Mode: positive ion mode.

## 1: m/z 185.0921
60.0447 (17) = C2H6NO+ (C6H7NO2 lost)
70.0652 (54) = C4H8N+ (C4H5NO3 lost)
85.0757 (5) = C4H9N2+ (C4H4O3 lost)
114.9563 (11)
115.9642 (6)
116.9721 (6)
117.9797 (14)
125.0708 (8) = C6H9N2O+ (C2H4O2 lost)
132.9669 (10)
137.0710 (8) = C7H9N2O+ (CH4O2 lost)
139.0871 (7) = C7H11N2O+ (CH2O2 lost)
143.0816 (58) = C6H11N2O2+ (C2H2O lost)
157.0971 (25) = C7H13N2O2+ (CO lost)
161.9462 (9)
161.9689 (8)
167.0816 (10) = C8H11N2O2+ (H2O lost)
179.9546 (8)
185.0911 (100) = C8H13N2O3+ precursor
Which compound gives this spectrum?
Composition C8H13N2O3+; not identified further. (p = 1.00). Observed at 6.8 min.

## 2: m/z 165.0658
63.0846 (1)
72.9836 (1)
109.1011 (2)
119.0185 (25)
137.0707 (3) = C7H9N2O+ (CO lost)
138.0547 (2) = C7H8NO2+ (HCN lost)
141.9784 (6)
147.0554 (28) = C8H7N2O+ (H2O lost)
150.0424 (7) = C7H6N2O2+•
165.0659 (100) = C8H9N2O2+ precursor
Which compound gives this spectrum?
Composition C8H9N2O2+; not identified further. (p = 0.98). Observed at 7.1 min.

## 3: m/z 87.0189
69.0700 (45)
69.9924 (100) = C2NO2+ (NH3 lost)
72.9372 (7)
87.0189 (46) = C2H3N2O2+ precursor
Best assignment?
Ion C2H3N2O2+, likely [M+H]+ of C2H2N2O2; structure open. (p = 0.92). Observed at 7.3 min.

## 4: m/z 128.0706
55.0546 (7) = C4H7+ (C2H3NO2 lost)
55.9347 (9)
57.0450 (7)
82.0651 (57) = C5H8N+ (CH2O2 lost)
83.0685 (3)
83.0855 (5)
86.0599 (4) = C4H8NO+ (C2H2O lost)
86.9925 (5)
87.0189 (6)
100.0245 (14)
100.0757 (22) = C5H10NO+ (CO lost)
100.0948 (6)
105.0035 (16)
110.0599 (10) = C6H8NO+ (H2O lost)
113.9636 (6)
118.0349 (7)
123.0138 (7)
128.0706 (100) = C6H10NO2+ precursor
Annotation?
Composition C6H10NO2+; not identified further. (p = 0.99). Observed at 7.3 min.

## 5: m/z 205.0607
89.0038 (2)
98.0379 (2)
132.0440 (4) = C8H6NO+ (C2H3NO2 lost)
134.0598 (5) = C8H8NO+ (C2HNO2 lost)
144.0438 (3) = C9H6NO+ (CH3NO2 lost)
147.0088 (2)
149.0237 (10) = C8H5O3+ (C2H4N2 lost)
149.0715 (2) = C8H9N2O+ (C2O2 lost)
159.0555 (6) = C9H7N2O+ (CH2O2 lost)
160.0394 (27) = C9H6NO2+ (CH3NO lost)
162.0545 (13) = C9H8NO2+ (HNCO lost)
163.0498 (4) = C8H7N2O2+ (C2H2O lost)
163.0752 (3)
177.0658 (11) = C9H9N2O2+ (CO lost)
188.0340 (13) = C10H6NO3+ (NH3 lost)
205.0608 (100) = C10H9N2O3+ precursor
What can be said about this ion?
Ion C10H9N2O3+, likely [M+H]+ of C10H8N2O3; structure open. (p = 0.73). Observed at 7.2 min.

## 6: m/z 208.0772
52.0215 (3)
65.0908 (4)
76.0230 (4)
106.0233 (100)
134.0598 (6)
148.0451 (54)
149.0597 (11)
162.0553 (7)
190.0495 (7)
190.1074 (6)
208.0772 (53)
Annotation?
Unassigned. Observed at 7.1 min.

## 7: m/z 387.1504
84.0442 (7) = C4H6NO+
90.0549 (22) = C3H8NO2+
101.0713 (4) = C4H9N2O+
129.0658 (8) = C5H9N2O2+
147.0764 (100) = C5H11N2O3+
193.1345 (3)
195.0761 (5) = C9H11N2O3+ (C6H12N2O5 lost)
203.2586 (3)
213.0867 (12) = C9H13N2O4+ (C6H10N2O4 lost)
241.0815 (17) = C10H13N2O5+ (C5H10N2O3 lost)
270.1099 (4)
276.1134 (4)
280.0924 (5) = C12H14N3O5+ (C3H9NO3 lost)
298.1030 (12) = C12H16N3O6+ (C3H7NO2 lost)
304.7156 (3)
341.1425 (6)
369.1405 (4) = C15H21N4O7+ (H2O lost)
Best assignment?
Ion C15H23N4O8+, likely [M+H]+ of C15H22N4O8; structure open. (p = 0.96). Observed at 7.1 min.
Candidates, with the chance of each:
  0.20 CC(NC(=O)CNC(=O)C(CCC(=O)O)NC(=O)C1CCC(=O)N1)C(=O)O as [M+H]+ (in silico)
  0.03 CC(NC(=O)CNC(=O)C(CCC(=O)O)NC(=O)C(N)CCC(=O)O)C(=O)O as [M+H-H2O]+ (in silico)
  0.77 something else

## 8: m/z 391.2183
72.0809 (7) = C4H10N+
74.0600 (30) = C3H8NO+
101.0707 (4)
128.1067 (3)
129.1028 (3)
145.0974 (2)
149.0233 (12) = C8H5O3+
173.0925 (13) = C7H13N2O3+
173.1285 (100) = C8H17N2O2+
191.1027 (100) = C7H15N2O4+
201.1233 (46) = C9H17N2O3+ (C7H14N2O4 lost)
272.1603 (6) = C12H22N3O4+ (C4H9NO3 lost)
302.1710 (9) = C13H24N3O5+ (C3H7NO2 lost)
373.2085 (10) = C16H29N4O6+ (H2O lost)
Identity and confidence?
Ion C16H31N4O7+, likely [M+H]+ of C16H30N4O7; structure open. (p = 0.97). Observed at 7.3 min.

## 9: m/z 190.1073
62.0603 (6) = C2H8NO+ (C6H8O3 lost)
92.0800 (4)
144.1020 (20) = C7H14NO2+ (CH2O2 lost)
154.0863 (58) = C8H12NO2+ (2 H2O lost)
162.0547 (4)
167.0554 (7)
172.0968 (100) = C8H14NO3+ (H2O lost)
184.8231 (4)
190.1083 (20) = C8H16NO4+ precursor
Annotation?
Composition C8H16NO4+; not identified further. (p = 1.00). Observed at 7.2 min.

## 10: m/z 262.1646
59.0495 (2) = C3H7O+
60.0810 (7) = C3H10N+
85.0284 (42) = C4H5O2+ (C8H19NO3 lost)
144.1018 (2)
145.0495 (24) = C6H9O4+ (C6H15NO lost)
185.0807 (4) = C9H13O4+ (C3H11NO lost)
204.1226 (1)
262.1647 (100) = C12H24NO5+ precursor
Best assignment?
CAR 5:0;O, C12H23NO5, [M+H]+; acylcarnitine by its class-specific fragments. Observed at 7.0 min.

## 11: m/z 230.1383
60.0810 (10) = C3H10N+ (C8H10O4 lost)
69.0335 (4) = C4H5O+ (C7H15NO3 lost)
76.9992 (4)
85.0284 (99) = C4H5O2+ (C7H15NO2 lost)
86.9321 (5)
94.9251 (5)
140.0712 (8) = C7H10NO2+ (C4H10O2 lost)
167.1094 (10)
168.0938 (25)
171.0652 (42) = C8H11O4+ (C3H9N lost)
174.0740 (7)
184.0863 (21)
185.1202 (10)
213.0864 (47)
230.1385 (100) = C11H20NO4+ precursor
What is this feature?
[M+H]+ of CAR 4:1, C11H19NO4 (rule-based lipid annotation). Observed at 7.2 min.

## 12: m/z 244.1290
70.0652 (2) = C4H8N+ (C6H10N2O4 lost)
87.0555 (1)
90.0549 (5) = C3H8NO2+ (C7H10N2O2 lost)
112.0757 (12) = C6H10NO+ (C4H8N2O3 lost)
114.0665 (1)
115.0502 (4) = C4H7N2O2+ (C6H11NO2 lost)
132.0768 (32) = C4H10N3O2+ (C6H8O2 lost)
137.8703 (1)
226.1184 (15) = C10H16N3O3+ (H2O lost)
244.1291 (100) = C10H18N3O4+ precursor
Best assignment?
Composition C10H18N3O4+; not identified further. (p = 0.99). Observed at 6.9 min.

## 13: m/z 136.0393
53.0396 (5) = C4H5+ (C3HNO2 lost)
55.9354 (14)
72.9372 (7)
76.9330 (9)
80.0495 (12) = C5H6N+ (C2O2 lost)
90.9483 (6)
91.0542 (19)
92.0495 (100) = C6H6N+ (CO2 lost)
94.9443 (6)
95.0129 (7) = C5H3O2+ (C2H3N lost)
107.9507 (3)
108.0445 (40) = C6H6NO+ (CO lost)
108.9588 (3)
110.0604 (7)
117.9597 (9)
119.0496 (6)
125.9613 (5)
136.0378 (8) = C7H6NO2+ precursor
Best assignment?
Composition C7H6NO2+; not identified further. (p = 0.99). Observed at 6.8 min.
Candidates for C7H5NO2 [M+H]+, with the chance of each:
  0.13 1H-pyrano[3,2-b]pyrrol-5-one, O=c1ccc2[nH]ccc2o1
  0.07 2H-pyrano[3,4-c]pyrrol-4-one, O=c1occc2c[nH]cc12
  0.06 O=c1ccc2c[nH]cc2o1 (in silico)
  0.05 1H-pyrano[4,3-b]pyrrol-4-one, O=c1occc2[nH]ccc12
  0.69 something else

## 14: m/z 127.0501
53.0390 (2)
53.9394 (3)
54.0341 (1) = C3H4N+ (C2H3NO2 lost)
55.0181 (3)
56.0498 (2) = C3H6N+ (C2HNO2 lost)
57.9351 (1)
71.0492 (3)
81.0336 (3)
82.0288 (1) = C4H4NO+ (CH3NO lost)
84.0444 (7) = C4H6NO+ (HNCO lost)
85.0760 (4)
99.0442 (3)
109.0284 (2)
109.0397 (7) = C5H5N2O+ (H2O lost)
110.0237 (25) = C5H4NO2+ (NH3 lost)
110.0711 (1)
116.9719 (1)
127.0501 (100) = C5H7N2O2+ precursor
Best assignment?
[M+H]+ of C5H6N2O2. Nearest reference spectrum Thymine, Cc1cnc(O)nc1O; the fit is partial, so an isomer is as likely. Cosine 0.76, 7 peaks. Observed at 7.0 min.

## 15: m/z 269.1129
98.0598 (33) = C5H8NO+ (C7H9NO4 lost)
111.0441 (31) = C6H7O2+ (C6H10N2O3 lost)
134.0600 (13) = C8H8NO+ (C4H9NO4 lost)
137.0600 (18) = C8H9O2+ (C4H8N2O3 lost)
148.0758 (24) = C9H10NO+ (C3H7NO4 lost)
164.0704 (15) = C9H10NO2+ (C3H7NO3 lost)
166.0860 (18) = C9H12NO2+ (C3H5NO3 lost)
176.0706 (41) = C10H10NO2+ (C2H7NO3 lost)
180.0016 (29)
182.0812 (14) = C9H12NO3+ (C3H5NO2 lost)
186.0762 (15) = C8H12NO4+ (C4H5NO lost)
194.0811 (83) = C10H12NO3+ (C2H5NO2 lost)
207.1125 (40) = C11H15N2O2+ (CH2O3 lost)
212.0916 (30) = C10H14NO4+ (C2H3NO lost)
222.0762 (11) = C11H12NO4+ (CH5NO lost)
223.1070 (15) = C11H15N2O3+ (CH2O2 lost)
251.1022 (100) = C12H15N2O4+ (H2O lost)
269.1124 (30) = C12H17N2O5+ precursor
Identity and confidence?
Ion C12H17N2O5+, likely [M+H]+ of C12H16N2O5; structure open. (p = 0.84). Observed at 6.9 min.
Candidates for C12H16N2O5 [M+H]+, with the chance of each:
  0.06 NCC12COC(O1)C(n1ccc(=O)cc1)C(O)C2O
  0.06 CNC(=O)OC1OC=C(C(N)=O)C2CC3OC3(C)C12
  0.88 something else

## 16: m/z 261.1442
85.0284 (3)
86.0964 (100) = C5H12N+ (C6H9NO5 lost)
113.0710 (20) = C5H9N2O+ (C6H12O4 lost)
114.0744 (15)
130.0498 (2)
140.0819 (11)
141.0857 (16)
148.0604 (29) = C5H10NO4+ (C6H11NO lost)
151.1060 (2)
172.0968 (2)
179.1014 (7)
207.0962 (4)
215.0774 (2)
225.1059 (4)
243.0720 (18)
261.1417 (16) = C11H21N2O5+ precursor
What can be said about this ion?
Ion C11H21N2O5+, likely [M+H]+ of C11H20N2O5; structure open. (p = 0.93). Observed at 6.9 min.

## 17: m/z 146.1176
55.9347 (36)
69.0700 (51) = C5H9+ (C2H7NO2 lost)
72.0526 (12)
72.0810 (12) = C4H10N+ (C3H6O2 lost)
72.9373 (55)
82.0652 (15) = C5H8N+ (C2H8O2 lost)
86.0964 (87) = C5H12N+ (C2H4O2 lost)
87.0805 (100) = C5H11O+ (C2H5NO lost)
90.9479 (58)
100.0475 (42)
100.0757 (50) = C5H10NO+ (C2H6O lost)
100.1121 (38) = C6H14N+ (CH2O2 lost)
108.9585 (13)
118.0654 (16)
118.9676 (12)
122.0195 (12)
129.0907 (19) = C7H13O2+ (NH3 lost)
146.1177 (44) = C7H16NO2+ precursor
Identity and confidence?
Composition C7H16NO2+; not identified further. (p = 0.99). Observed at 7.3 min.

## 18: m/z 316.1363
78.9613 (1)
84.0453 (1) = C4H6NO+
108.0562 (2)
143.0315 (11) = C4H8NaO4+ (C8H15NO3 lost)
154.0844 (5) = C6H13NNaO2+ (C6H10O5 lost)
172.0967 (1) = C8H14NO3+ (C4H9NaO4 lost)
196.0945 (18) = C8H15NNaO3+ (C4H8O4 lost)
201.0602 (4)
202.0683 (4) = C6H13NNaO5+ (C6H10O2 lost)
218.1154 (3)
236.1267 (7) = C11H19NNaO3+ (CH4O4 lost)
254.1357 (2) = C11H21NNaO4+ (CH2O3 lost)
272.1455 (4)
280.1160 (6)
297.0273 (1)
298.1260 (6) = C12H21NNaO6+ (H2O lost)
316.1366 (100) = C12H23NNaO7+ precursor
What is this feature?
Ion C12H23NNaO7+, likely [M+Na]+ of C12H23NO7; structure open. (p = 0.99). Observed at 6.8 min.
Candidates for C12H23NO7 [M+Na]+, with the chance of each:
  0.09 CC(C)CC(NC(C=O)C(O)C(O)C(O)CO)C(=O)O
  0.08 CCC(C)C(NC(C=O)C(O)C(O)C(O)CO)C(=O)O (in silico)
  0.83 something else

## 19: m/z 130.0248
55.9347 (5)
56.0498 (2)
56.9352 (4)
69.9925 (18) = C2NO2+ (CH4N2O lost)
70.0652 (13)
70.9418 (8)
71.0492 (6)
72.9371 (2)
84.0444 (30)
84.0807 (20)
87.0189 (100) = C2H3N2O2+ (HNCO lost)
88.0756 (5)
88.9524 (4)
97.0076 (18)
111.9685 (3)
112.0756 (2)
120.0235 (5)
130.0247 (3) = C3H4N3O3+ precursor
Identity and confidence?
Ion C3H4N3O3+, likely [M+H]+ of C3H3N3O3; structure open. Class: Triazines. (p = 0.98). Observed at 7.3 min.
Candidates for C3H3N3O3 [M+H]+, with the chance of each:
  0.21 Cyanuric acid, Oc1nc(O)nc(O)n1
  0.79 something else

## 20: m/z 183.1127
56.0498 (5) = C3H6N+ (C6H9NO2 lost)
72.9371 (5)
90.9477 (5)
96.0442 (4)
98.0602 (11) = C5H8NO+ (C4H7NO lost)
100.0757 (57) = C5H10NO+ (C4H5NO lost)
105.0335 (6) = C7H5O+ (C2H10N2O lost)
113.9639 (25)
123.0916 (24) = C7H11N2+ (C2H4O2 lost)
124.0758 (100) = C7H10NO+ (C2H5NO lost)
131.9737 (15)
137.0614 (3)
137.0710 (13) = C7H9N2O+ (C2H6O lost)
141.1024 (25) = C7H13N2O+ (C2H2O lost)
141.9586 (10)
155.0822 (3)
159.9693 (9)
183.1130 (27) = C9H15N2O2+ precursor
Annotation?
Composition C9H15N2O2+; not identified further. (p = 0.97). Observed at 7.1 min.
Candidates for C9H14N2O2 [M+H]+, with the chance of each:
  0.09 CC(=O)NCCCN1CC=CC1=O (in silico)
  0.04 CC#CC(=O)NCCCNC(C)=O (in silico)
  0.87 something else

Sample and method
Organism: Homo sapiens
Method: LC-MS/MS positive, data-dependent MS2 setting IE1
Material: serum (reference material SRM 909c)
Dataset: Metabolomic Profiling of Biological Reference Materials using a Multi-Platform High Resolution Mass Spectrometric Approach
Keywords: Metabolomics, Biofluid
Accession: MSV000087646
